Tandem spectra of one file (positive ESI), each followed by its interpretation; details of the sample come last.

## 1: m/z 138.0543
1. 92.0479;100 = C6H6N+ (loss of CH2O2)
2. 66.0329;74 = C4H4N+ (loss of C3H4O2)
3. 60.9862;72
4. 65.0402;66
5. 78.0342;50 = C5H4N+ (loss of C2H4O2)
6. 94.0644;47 = C6H8N+ (loss of CO2)
7. 66.0434;44
8. 53.0387;42 = C4H5+ (loss of C3H3NO2)
9. 55.9331;36
10. 79.0421;32
11. 52.0293;30
12. 51.0217;25 = C4H3+ (loss of C3H5NO2)
13. 64.9654;20
14. 50.0157;19
Result: Ion formula C7H8NO2+; adduct and structure open. (p = 1.00). RT 1.9 min.

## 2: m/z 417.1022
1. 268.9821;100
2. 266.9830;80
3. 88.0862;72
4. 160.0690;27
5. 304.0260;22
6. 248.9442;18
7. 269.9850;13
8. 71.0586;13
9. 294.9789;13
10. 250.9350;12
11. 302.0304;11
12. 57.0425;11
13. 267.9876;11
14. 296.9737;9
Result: No confident match or formula. RT 1.7 min.

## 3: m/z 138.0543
1. 78.0350;100 = C5H4N+ (loss of C2H4O2)
2. 60.9874;75
3. 65.0389;65 = C5H5+ (loss of C2H3NO2)
4. 93.0599;58
5. 66.0330;58 = C4H4N+ (loss of C3H4O2)
6. 92.0497;45 = C6H6N+ (loss of CH2O2)
7. 67.0543;35 = C5H7+ (loss of C2HNO2)
8. 94.0671;34
9. 79.0438;27
10. 60.9530;27
11. 51.0236;25 = C4H3+ (loss of C3H5NO2)
12. 53.0393;24 = C4H5+ (loss of C3H3NO2)
13. 53.0254;20
14. 58.0644;19
Result: Ion formula C7H8NO2+; adduct and structure open. (p = 1.00). RT 1.9 min.

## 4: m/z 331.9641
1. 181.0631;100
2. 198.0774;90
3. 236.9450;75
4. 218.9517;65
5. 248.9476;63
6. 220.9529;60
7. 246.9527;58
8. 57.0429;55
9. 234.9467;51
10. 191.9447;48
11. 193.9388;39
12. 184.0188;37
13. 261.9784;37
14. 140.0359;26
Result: No confident match or formula. RT 1.5 min.

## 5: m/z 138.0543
1. 65.0382;100 = C5H5+ (loss of C2H3NO2)
2. 78.0346;61 = C5H4N+ (loss of C2H4O2)
3. 60.9857;60
4. 53.0382;59 = C4H5+ (loss of C3H3NO2)
5. 52.0289;51
6. 93.0551;45
7. 66.0344;38 = C4H4N+ (loss of C3H4O2)
8. 66.0423;38
9. 92.0491;32 = C6H6N+ (loss of CH2O2)
10. 67.0457;26
11. 79.0420;25
12. 51.0242;25 = C4H3+ (loss of C3H5NO2)
13. 95.0686;21
14. 94.0639;19 = C6H8N+ (loss of CO2)
Result: Ion formula C7H8NO2+; adduct and structure open. (p = 1.00). RT 2.0 min.

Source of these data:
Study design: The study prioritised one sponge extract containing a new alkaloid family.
This injection: method: UPLC-QTOF MS/MS, Agilent 6545; run type: standard
Project: Marine Specimens Lab
MassIVE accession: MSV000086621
